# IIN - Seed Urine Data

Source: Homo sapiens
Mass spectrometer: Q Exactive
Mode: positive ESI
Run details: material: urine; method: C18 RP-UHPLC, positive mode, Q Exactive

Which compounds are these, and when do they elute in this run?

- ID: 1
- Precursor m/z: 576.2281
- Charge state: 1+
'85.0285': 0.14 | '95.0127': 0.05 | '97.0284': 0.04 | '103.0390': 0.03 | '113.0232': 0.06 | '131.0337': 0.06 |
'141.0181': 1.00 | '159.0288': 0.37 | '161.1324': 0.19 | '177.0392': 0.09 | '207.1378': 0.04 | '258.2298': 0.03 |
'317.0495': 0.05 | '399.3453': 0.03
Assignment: Likely formula C25H34O14 ([M+NH4]+, ion C25H38NO14+). Estimated probability 0.99. Retention 271 s.
Annotated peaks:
85.0285: C4H5O2+
95.0127: C5H3O2+
113.0232: C5H5O3+
131.0337: C5H7O4+
141.0181: C6H5O4+
159.0288: C6H7O5+
161.1324: C12H17+
177.0392: C6H9O6+
317.0495: C12H13O10+

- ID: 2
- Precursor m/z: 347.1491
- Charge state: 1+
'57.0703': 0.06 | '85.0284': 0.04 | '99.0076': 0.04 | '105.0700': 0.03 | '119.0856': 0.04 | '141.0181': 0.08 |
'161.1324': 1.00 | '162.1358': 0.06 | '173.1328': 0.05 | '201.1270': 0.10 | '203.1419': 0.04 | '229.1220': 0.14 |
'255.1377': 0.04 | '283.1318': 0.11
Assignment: Tentative composition C19H23O6+. Estimated probability 0.63. Retention 275 s.
Annotated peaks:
57.0703: C4H9+
99.0076: C4H3O3+
119.0856: C9H11+
141.0181: C6H5O4+
161.1324: C12H17+
173.1328: C13H17+
201.1270: C14H17O+
229.1220: C15H17O2+
283.1318: C18H19O3+ loss of CH2O2 + H2O

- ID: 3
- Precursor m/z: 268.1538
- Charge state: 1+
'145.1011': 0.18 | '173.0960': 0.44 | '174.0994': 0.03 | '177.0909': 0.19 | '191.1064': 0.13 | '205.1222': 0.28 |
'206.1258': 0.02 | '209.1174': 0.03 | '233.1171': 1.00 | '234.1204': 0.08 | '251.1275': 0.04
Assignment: The ion is C14H22NO4+. Estimated probability 1.00. Retention 273 s.
Annotated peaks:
145.1011: C11H13+
173.0960: C12H13O+ loss of C2H9NO3
177.0909: C11H13O2+ loss of C3H9NO2
191.1064: C12H15O2+ loss of C2H7NO2
205.1222: C13H17O2+ loss of CH5NO2
233.1171: C14H17O3+ loss of H2O + NH3
251.1275: C14H19O4+ loss of NH3

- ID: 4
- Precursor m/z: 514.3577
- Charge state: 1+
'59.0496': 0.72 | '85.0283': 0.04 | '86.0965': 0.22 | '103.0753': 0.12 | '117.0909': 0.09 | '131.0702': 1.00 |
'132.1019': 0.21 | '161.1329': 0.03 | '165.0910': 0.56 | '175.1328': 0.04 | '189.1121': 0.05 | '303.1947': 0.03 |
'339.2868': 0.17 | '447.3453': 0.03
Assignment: The ion is C24H52NO10+. Estimated probability 0.98. Retention 275 s.
Annotated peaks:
59.0496: C3H7O+
103.0753: C5H11O2+
117.0909: C6H13O2+
131.0702: C6H11O3+
165.0910: C10H13O2+
189.1121: C9H17O4+

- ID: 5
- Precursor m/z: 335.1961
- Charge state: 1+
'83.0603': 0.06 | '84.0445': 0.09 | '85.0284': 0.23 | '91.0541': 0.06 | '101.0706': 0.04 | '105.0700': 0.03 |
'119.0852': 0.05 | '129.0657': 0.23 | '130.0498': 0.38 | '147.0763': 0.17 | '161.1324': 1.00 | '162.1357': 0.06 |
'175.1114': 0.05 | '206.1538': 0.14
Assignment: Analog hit: a known compound | NC(=O)CCC(NC(=O)CCc1ccccc1)C(=O)O | [M+H]+ | delta +56.0626 | +C4H8. (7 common, 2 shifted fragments) Ion C18H27N2O4+, neutral C18H26N2O4. The link is tentative. Retention 267 s.
Annotated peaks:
83.0603: C4H7N2+
84.0445: C4H6NO+
91.0541: C7H7+
101.0706: C4H9N2O+
105.0700: C8H9+
129.0657: C5H9N2O2+
130.0498: C5H8NO3+
147.0763: C5H11N2O3+
161.1324: C12H17+
206.1538: C13H20NO+

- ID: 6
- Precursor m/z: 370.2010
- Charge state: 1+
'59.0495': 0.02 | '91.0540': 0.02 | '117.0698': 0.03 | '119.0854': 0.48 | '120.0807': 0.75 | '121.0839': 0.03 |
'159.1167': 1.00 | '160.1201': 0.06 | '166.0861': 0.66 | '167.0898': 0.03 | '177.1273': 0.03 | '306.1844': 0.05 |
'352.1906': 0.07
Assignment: The ion is C22H28NO4+. Estimated probability 1.00. Retention 261 s.
Annotated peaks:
119.0854: C9H11+
120.0807: C8H10N+
159.1167: C12H15+
166.0861: C9H12NO2+
306.1844: C21H24NO+ loss of CH2O2 + H2O
352.1906: C22H26NO3+ loss of H2O

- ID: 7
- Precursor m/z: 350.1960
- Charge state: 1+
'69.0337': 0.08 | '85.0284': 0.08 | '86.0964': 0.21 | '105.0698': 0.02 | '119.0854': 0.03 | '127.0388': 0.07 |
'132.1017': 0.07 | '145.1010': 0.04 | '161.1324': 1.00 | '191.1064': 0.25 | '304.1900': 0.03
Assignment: The ion is C19H28NO5+. Estimated probability 0.95. Retention 256 s.
Annotated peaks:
69.0337: C4H5O+
85.0284: C4H5O2+
86.0964: C5H12N+
127.0388: C6H7O3+
132.1017: C6H14NO2+
161.1324: C12H17+
191.1064: C12H15O2+

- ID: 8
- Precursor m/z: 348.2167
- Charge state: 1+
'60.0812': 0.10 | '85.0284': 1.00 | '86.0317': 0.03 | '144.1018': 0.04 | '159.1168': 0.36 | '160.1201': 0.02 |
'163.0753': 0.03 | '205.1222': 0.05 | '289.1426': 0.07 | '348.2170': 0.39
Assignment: The ion is C20H30NO4+. Estimated probability 1.00. Retention 248 s.
Annotated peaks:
60.0812: C3H10N+
85.0284: C4H5O2+
159.1168: C12H15+
205.1222: C13H17O2+
289.1426: C17H21O4+ loss of C3H9N
348.2170: C20H30NO4+ precursor

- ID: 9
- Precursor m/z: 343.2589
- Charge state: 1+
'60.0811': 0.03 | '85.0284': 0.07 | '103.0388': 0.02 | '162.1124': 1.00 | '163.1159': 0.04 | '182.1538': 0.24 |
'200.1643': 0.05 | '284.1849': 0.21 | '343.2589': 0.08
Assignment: Tentative composition C18H35N2O4+. Estimated probability 0.51. Retention 261 s.
Annotated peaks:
85.0284: C4H5O2+
162.1124: C7H16NO3+
182.1538: C11H20NO+
200.1643: C11H22NO2+
284.1849: C15H26NO4+ loss of C3H9N
343.2589: C18H35N2O4+ precursor

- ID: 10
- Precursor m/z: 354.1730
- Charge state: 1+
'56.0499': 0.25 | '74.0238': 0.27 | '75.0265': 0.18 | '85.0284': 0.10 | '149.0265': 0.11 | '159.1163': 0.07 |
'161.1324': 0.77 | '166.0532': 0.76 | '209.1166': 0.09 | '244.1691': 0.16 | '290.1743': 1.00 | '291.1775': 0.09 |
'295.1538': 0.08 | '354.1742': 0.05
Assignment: Likely formula C18H27NO4S ([M+H]+, ion C18H28NO4S+). Estimated probability 0.83. Retention 267 s.
Candidates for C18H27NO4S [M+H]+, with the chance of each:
CCCCCc1cccc(CC(=O)N2CCS(=O)(=O)C(CO)C2)c1 0.14
something else 0.86
Annotated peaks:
56.0499: C3H6N+
74.0238: C2H4NO2+
75.0265: C3H7S+
85.0284: C4H5O2+
149.0265: C5H9O3S+
159.1163: C12H15+
161.1324: C12H17+
166.0532: C5H12NO3S+
209.1166: C12H17O3+
244.1691: C16H22NO+
290.1743: C17H24NO3+ loss of CH4OS
354.1742: C18H28NO4S+ precursor

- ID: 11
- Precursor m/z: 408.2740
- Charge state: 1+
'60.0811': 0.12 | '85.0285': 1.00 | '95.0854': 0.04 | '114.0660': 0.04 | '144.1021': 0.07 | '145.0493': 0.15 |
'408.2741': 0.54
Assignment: Lipid: CAR 16:4;O (C23H37NO5, [M+H]+). Retention 290 s.
Annotated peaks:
60.0811: C3H10N+
85.0285: C4H5O2+
95.0854: C7H11+
144.1021: C7H14NO2+
145.0493: C6H9O4+
408.2741: C23H38NO5+ precursor

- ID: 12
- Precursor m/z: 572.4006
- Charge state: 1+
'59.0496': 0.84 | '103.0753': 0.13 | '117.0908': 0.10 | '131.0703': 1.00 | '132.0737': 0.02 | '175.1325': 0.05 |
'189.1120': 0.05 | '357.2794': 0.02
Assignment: Likely formula C27H54O11 ([M+NH4]+, ion C27H58NO11+). Estimated probability 0.99. Retention 294 s.
Candidates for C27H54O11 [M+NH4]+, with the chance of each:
CC(O)COC(C)COC(C)COC(C)COC(C)COC(C)COC(C)COC(C)COC(C)C(=O)O (in silico) 0.10
CC(O)COC(C)COC(C)COC(C)C(=O)OC(C)COC(C)COC(C)COC(C)COC(C)CO 0.08
CC(O)COC(C)COC(C)COC(C)COC(C)COC(C)COC(C)COC(C)COCCC(=O)O 0.07
something else 0.75
Annotated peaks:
59.0496: C3H7O+
103.0753: C5H11O2+
117.0908: C6H13O2+
131.0703: C6H11O3+
175.1325: C9H19O3+
189.1120: C9H17O4+

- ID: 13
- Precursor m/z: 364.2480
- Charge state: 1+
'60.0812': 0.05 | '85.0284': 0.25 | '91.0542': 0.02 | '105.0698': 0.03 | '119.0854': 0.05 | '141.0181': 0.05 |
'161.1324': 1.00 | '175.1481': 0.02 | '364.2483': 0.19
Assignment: The ion is C21H34NO4+. Class: Fatty Acyls. Estimated probability 1.00. Retention 280 s.
Annotated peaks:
60.0812: C3H10N+
85.0284: C4H5O2+
119.0854: C9H11+
141.0181: C6H5O4+
161.1324: C12H17+
364.2483: C21H34NO4+ precursor

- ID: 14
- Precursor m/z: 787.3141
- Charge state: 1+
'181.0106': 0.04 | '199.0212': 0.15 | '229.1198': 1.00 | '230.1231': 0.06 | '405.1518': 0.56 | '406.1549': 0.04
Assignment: The ion is C38H52NaO16+. Class: Organooxygen compounds. Estimated probability 0.97. Retention 276 s.
Annotated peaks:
199.0212: C6H8NaO6+
229.1198: C13H18NaO2+
405.1518: C19H26NaO8+

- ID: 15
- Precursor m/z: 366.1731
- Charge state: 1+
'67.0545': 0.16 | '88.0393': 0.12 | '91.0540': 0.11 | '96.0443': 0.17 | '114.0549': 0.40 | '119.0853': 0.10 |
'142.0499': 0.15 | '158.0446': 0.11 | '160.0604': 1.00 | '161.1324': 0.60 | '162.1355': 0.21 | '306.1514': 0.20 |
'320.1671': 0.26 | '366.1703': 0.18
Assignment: Likely formula C19H27NO4S ([M+H]+, ion C19H28NO4S+). Estimated probability 0.75. Retention 249 s.
Annotated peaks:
67.0545: C5H7+
88.0393: C3H6NO2+
91.0540: C7H7+
96.0443: C5H6NO+
114.0549: C5H8NO2+
119.0853: C9H11+
142.0499: C6H8NO3+
158.0446: C6H8NO4+
160.0604: C6H10NO4+
161.1324: C12H17+
306.1514: C17H24NO2S+ loss of C2H4O2
320.1671: C18H26NO2S+ loss of CH2O2
366.1703: C19H28NO4S+ precursor

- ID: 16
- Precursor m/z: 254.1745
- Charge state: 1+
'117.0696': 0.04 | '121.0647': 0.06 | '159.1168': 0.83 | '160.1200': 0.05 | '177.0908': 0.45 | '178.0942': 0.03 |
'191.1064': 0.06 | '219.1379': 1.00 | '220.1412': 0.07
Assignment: Likely formula C14H20O3 ([M+NH4]+, ion C14H24NO3+). Estimated probability 0.99. Retention 266 s.
Annotated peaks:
121.0647: C8H9O+
159.1168: C12H15+ loss of C2H9NO3
177.0908: C11H13O2+ loss of C3H11NO
191.1064: C12H15O2+ loss of C2H9NO
219.1379: C14H19O2+ loss of H2O + NH3

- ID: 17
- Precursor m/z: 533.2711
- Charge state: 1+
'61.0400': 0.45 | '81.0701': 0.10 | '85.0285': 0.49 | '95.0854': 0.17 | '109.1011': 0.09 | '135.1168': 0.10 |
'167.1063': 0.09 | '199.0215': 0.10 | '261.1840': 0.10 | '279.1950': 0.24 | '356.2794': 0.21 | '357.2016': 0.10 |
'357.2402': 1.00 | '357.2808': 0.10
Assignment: Likely formula C27H42O9 ([M+Na]+, ion C27H42NaO9+). Estimated probability 0.92. Retention 282 s.
Annotated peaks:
81.0701: C6H9+
85.0285: C4H5O2+
95.0854: C7H11+
109.1011: C8H13+
135.1168: C10H15+
167.1063: C10H15O2+
199.0215: C6H8NaO6+
261.1840: C17H25O2+
279.1950: C17H27O3+
357.2402: C21H34NaO3+

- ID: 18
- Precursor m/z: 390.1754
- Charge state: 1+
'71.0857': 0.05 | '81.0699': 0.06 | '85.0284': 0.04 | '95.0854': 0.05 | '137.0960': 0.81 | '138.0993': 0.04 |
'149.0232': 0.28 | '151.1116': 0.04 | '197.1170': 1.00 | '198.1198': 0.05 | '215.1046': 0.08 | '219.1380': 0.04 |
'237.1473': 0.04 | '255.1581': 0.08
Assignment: Likely formula C17H24O9 ([M+NH4]+, ion C17H28NO9+). Estimated probability 0.93. Retention 253 s.
Candidates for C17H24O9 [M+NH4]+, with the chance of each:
Glycosylatelactone A, CCc1c(OC2OC(C(=O)O)C(O)C(O)C2O)cc(C(C)CC)oc1=O 0.22
CC1=CC(=O)CC(C)(C)C1CC(=O)OC1OC(C(=O)O)C(O)C(O)C1O (in silico) 0.05
something else 0.73
Annotated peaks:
71.0857: C5H11+
81.0699: C6H9+
85.0284: C4H5O2+
95.0854: C7H11+
137.0960: C9H13O+
149.0232: C8H5O3+
151.1116: C10H15O+
197.1170: C11H17O3+
219.1380: C14H19O2+
237.1473: C14H21O3+
255.1581: C14H23O4+

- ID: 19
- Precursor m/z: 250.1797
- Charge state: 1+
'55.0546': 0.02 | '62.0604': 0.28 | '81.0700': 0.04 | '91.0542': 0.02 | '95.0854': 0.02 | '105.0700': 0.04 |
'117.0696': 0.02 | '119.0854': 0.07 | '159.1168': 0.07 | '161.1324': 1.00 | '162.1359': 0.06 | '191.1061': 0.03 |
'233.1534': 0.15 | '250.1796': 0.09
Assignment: Likely formula C15H23NO2 ([M+H]+, ion C15H24NO2+). Estimated probability 1.00. Retention 260 s.
Candidates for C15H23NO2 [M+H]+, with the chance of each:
Mabuprofen, CC(C)Cc1ccc(C(C)C(=O)NCCO)cc1 0.42
2-aminoethyl 2-[4-(2-methylpropyl)phenyl]propanoate, CC(C)Cc1ccc(C(C)C(=O)OCCN)cc1 0.25
something else 0.33
Annotated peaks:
62.0604: C2H8NO+
119.0854: C9H11+
159.1168: C12H15+ loss of C3H9NO2
161.1324: C12H17+ loss of C3H7NO2
233.1534: C15H21O2+ loss of NH3
250.1796: C15H24NO2+ precursor

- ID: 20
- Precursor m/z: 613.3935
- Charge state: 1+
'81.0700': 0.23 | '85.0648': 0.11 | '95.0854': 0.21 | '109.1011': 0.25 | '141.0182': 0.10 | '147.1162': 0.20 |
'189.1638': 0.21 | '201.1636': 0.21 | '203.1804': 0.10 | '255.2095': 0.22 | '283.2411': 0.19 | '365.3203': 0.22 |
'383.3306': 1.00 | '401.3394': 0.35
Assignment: Likely formula C33H56O10 ([M+H]+, ion C33H57O10+). Estimated probability 0.91. Retention 296 s.
Annotated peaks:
81.0700: C6H9+
85.0648: C5H9O+
95.0854: C7H11+
109.1011: C8H13+
141.0182: C6H5O4+
147.1162: C11H15+
189.1638: C14H21+
201.1636: C15H21+
255.2095: C19H27+
283.2411: C21H31+
383.3306: C27H43O+
401.3394: C27H45O2+

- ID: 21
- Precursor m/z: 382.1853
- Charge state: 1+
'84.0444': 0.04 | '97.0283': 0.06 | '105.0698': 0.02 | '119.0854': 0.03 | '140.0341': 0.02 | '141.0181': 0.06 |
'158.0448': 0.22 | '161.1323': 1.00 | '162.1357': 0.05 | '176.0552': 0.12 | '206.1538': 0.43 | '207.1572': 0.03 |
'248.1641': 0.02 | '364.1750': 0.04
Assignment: Likely formula C19H27NO7 ([M+H]+, ion C19H28NO7+). Estimated probability 0.99. Retention 264 s.
Annotated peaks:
84.0444: C4H6NO+
97.0283: C5H5O2+
141.0181: C6H5O4+
158.0448: C6H8NO4+
161.1323: C12H17+
176.0552: C6H10NO5+
206.1538: C13H20NO+

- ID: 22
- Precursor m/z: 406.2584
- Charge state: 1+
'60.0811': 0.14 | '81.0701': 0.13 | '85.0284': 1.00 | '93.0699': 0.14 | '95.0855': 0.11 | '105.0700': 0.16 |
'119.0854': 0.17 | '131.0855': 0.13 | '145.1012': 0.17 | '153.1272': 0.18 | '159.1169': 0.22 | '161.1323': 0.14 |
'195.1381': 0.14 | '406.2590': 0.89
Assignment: The ion is C23H36NO5+. Estimated probability 0.97. Retention 257 s.
Annotated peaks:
60.0811: C3H10N+
81.0701: C6H9+
85.0284: C4H5O2+
93.0699: C7H9+
95.0855: C7H11+
105.0700: C8H9+
119.0854: C9H11+
131.0855: C10H11+
145.1012: C11H13+
153.1272: C10H17O+
159.1169: C12H15+
161.1323: C12H17+
195.1381: C12H19O2+
406.2590: C23H36NO5+ precursor

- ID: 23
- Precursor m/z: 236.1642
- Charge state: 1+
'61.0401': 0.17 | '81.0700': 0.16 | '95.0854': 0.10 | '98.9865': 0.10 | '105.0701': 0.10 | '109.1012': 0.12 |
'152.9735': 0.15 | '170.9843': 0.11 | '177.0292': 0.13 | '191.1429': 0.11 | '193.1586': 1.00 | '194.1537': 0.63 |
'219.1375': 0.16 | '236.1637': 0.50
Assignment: The ion is C14H22NO2+. Estimated probability 0.98. Retention 272 s.
Annotated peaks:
81.0700: C6H9+
95.0854: C7H11+
105.0701: C8H9+
109.1012: C8H13+
191.1429: C13H19O+ loss of CH3NO
193.1586: C13H21O+ loss of HNCO
194.1537: C12H20NO+ loss of C2H2O
219.1375: C14H19O2+ loss of NH3
236.1637: C14H22NO2+ precursor

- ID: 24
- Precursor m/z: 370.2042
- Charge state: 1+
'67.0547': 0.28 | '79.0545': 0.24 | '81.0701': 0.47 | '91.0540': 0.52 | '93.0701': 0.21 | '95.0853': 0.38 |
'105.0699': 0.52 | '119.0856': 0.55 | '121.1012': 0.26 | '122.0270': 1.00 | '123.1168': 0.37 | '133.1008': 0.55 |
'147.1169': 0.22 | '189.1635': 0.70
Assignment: Likely formula C19H31NO4S ([M+H]+, ion C19H32NO4S+). Estimated probability 0.91. Retention 295 s.
Candidates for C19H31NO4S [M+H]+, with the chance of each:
CCCCCCCC=CC=CC=CC(CC(=O)O)SCC(N)C(=O)O (in silico) 0.14
something else 0.86
Annotated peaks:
67.0547: C5H7+
79.0545: C6H7+
81.0701: C6H9+
91.0540: C7H7+
93.0701: C7H9+
95.0853: C7H11+
105.0699: C8H9+
119.0856: C9H11+
121.1012: C9H13+
122.0270: C3H8NO2S+
123.1168: C9H15+
133.1008: C10H13+
147.1169: C11H15+
189.1635: C14H21+

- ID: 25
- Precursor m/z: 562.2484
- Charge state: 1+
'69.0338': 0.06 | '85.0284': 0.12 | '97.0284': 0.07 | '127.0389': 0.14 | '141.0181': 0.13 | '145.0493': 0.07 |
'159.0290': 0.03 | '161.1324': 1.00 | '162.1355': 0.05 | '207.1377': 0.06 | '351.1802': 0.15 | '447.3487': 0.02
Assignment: Likely formula C25H36O13 ([M+NH4]+, ion C25H40NO13+). Estimated probability 0.99. Retention 261 s.
Annotated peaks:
69.0338: C4H5O+
85.0284: C4H5O2+
97.0284: C5H5O2+
127.0389: C6H7O3+
141.0181: C6H5O4+
145.0493: C6H9O4+
161.1324: C12H17+
207.1377: C13H19O2+
351.1802: C19H27O6+

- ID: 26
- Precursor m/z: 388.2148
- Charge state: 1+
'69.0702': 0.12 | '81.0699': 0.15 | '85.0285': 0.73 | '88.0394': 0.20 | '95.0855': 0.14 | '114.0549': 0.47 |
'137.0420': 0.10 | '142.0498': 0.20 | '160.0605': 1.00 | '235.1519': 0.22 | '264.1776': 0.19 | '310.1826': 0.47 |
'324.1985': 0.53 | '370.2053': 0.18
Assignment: Tentative composition C19H34NO5S+. Another ion of the same compound would help confirm this. Estimated probability 0.71. Retention 285 s.
Annotated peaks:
69.0702: C5H9+
81.0699: C6H9+
85.0285: C4H5O2+
88.0394: C3H6NO2+
95.0855: C7H11+
114.0549: C5H8NO2+
137.0420: C8H9S+
142.0498: C6H8NO3+
160.0605: C6H10NO4+
235.1519: C15H23S+
264.1776: C16H26NS+
310.1826: C17H28NO2S+ loss of C2H6O3
324.1985: C18H30NO2S+ loss of CH2O2 + H2O
370.2053: C19H32NO4S+ loss of H2O

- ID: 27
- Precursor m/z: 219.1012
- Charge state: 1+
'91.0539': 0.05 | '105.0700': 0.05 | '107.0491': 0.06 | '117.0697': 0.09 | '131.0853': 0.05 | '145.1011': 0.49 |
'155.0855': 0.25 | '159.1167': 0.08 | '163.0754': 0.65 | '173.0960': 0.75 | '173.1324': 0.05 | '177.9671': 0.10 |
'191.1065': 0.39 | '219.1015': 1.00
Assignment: The ion is C13H15O3+. Estimated probability 1.00. Retention 258 s.
Candidates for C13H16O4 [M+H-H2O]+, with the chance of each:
Ibuprofen carboxy acid, CC(Cc1ccc(C(C)C(=O)O)cc1)C(=O)O 0.30
something else 0.70
Annotated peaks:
91.0539: C7H7+
105.0700: C8H9+
107.0491: C7H7O+
117.0697: C9H9+
131.0853: C10H11+ loss of C3H4O3
145.1011: C11H13+ loss of C2H2O3
155.0855: C12H11+ loss of CH2O2 + H2O
163.0754: C10H11O2+ loss of C3H4O
173.0960: C12H13O+ loss of CH2O2
191.1065: C12H15O2+ loss of CO
219.1015: C13H15O3+ precursor

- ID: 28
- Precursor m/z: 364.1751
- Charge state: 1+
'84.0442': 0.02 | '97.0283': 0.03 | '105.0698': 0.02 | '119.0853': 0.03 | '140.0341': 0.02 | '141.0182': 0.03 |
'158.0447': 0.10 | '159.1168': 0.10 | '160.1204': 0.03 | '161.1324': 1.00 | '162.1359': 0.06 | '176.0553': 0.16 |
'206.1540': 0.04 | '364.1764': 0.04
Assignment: The ion is C19H26NO6+. Estimated probability 0.94. Retention 267 s.
Annotated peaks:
158.0447: C6H8NO4+
159.1168: C12H15+
161.1324: C12H17+
176.0553: C6H10NO5+
206.1540: C13H20NO+
364.1764: C19H26NO6+ precursor

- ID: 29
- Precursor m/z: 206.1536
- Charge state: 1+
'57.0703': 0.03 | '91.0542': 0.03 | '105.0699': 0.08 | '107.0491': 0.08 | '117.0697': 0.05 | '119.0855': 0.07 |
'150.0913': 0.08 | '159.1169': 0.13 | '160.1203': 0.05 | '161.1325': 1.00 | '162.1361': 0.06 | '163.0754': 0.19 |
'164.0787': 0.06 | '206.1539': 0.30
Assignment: The ion is C13H20NO+. Estimated probability 1.00. Retention 266 s.
Annotated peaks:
105.0699: C8H9+
107.0491: C7H7O+ loss of C6H13N
117.0697: C9H9+ loss of C4H11NO
119.0855: C9H11+ loss of C4H9NO
150.0913: C9H12NO+ loss of C4H8
159.1169: C12H15+ loss of CH5NO
161.1325: C12H17+ loss of CH3NO
206.1539: C13H20NO+ precursor

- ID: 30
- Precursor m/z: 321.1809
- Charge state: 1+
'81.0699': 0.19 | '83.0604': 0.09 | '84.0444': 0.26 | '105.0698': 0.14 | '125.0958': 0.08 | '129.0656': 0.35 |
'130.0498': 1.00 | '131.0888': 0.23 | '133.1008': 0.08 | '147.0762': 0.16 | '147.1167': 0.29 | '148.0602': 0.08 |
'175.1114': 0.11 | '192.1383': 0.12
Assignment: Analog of FA 10:3 amide of glutamine; mass difference +26.0157, +C2H2. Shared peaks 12, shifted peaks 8. Formula C17H24N2O4, [M+H]+. Treat the relationship as a lead only. Retention 250 s.
Annotated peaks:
81.0699: C6H9+
83.0604: C4H7N2+
84.0444: C4H6NO+
105.0698: C8H9+
129.0656: C5H9N2O2+
130.0498: C5H8NO3+
133.1008: C10H13+
147.0762: C5H11N2O3+
147.1167: C11H15+
175.1114: C12H15O+
192.1383: C12H18NO+

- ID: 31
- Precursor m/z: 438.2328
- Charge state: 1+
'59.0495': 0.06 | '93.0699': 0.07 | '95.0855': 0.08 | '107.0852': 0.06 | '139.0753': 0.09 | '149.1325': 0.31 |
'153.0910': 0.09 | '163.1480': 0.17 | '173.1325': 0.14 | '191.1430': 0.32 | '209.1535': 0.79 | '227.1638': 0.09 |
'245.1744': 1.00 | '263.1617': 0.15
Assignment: Likely formula C19H32O10 ([M+NH4]+, ion C19H36NO10+). Estimated probability 0.97. Retention 256 s.
Annotated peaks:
59.0495: C3H7O+
93.0699: C7H9+
95.0855: C7H11+
107.0852: C8H11+
139.0753: C8H11O2+
149.1325: C11H17+
153.0910: C9H13O2+
163.1480: C12H19+
173.1325: C13H17+
191.1430: C13H19O+
209.1535: C13H21O2+
227.1638: C13H23O3+
245.1744: C13H25O4+

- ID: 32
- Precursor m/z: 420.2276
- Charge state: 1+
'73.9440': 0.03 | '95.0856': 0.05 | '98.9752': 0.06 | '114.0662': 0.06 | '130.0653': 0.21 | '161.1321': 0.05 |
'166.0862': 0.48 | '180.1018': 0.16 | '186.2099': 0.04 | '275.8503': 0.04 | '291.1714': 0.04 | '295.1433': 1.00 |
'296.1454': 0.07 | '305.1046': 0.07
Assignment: Tentative composition C25H30N3O3+. Estimated probability 0.61. Retention 291 s.
Annotated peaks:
95.0856: C7H11+
114.0662: C4H8N3O+
130.0653: C9H8N+
161.1321: C12H17+
166.0862: C9H12NO2+
180.1018: C10H14NO2+
291.1714: C16H23N2O3+
295.1433: C18H19N2O2+
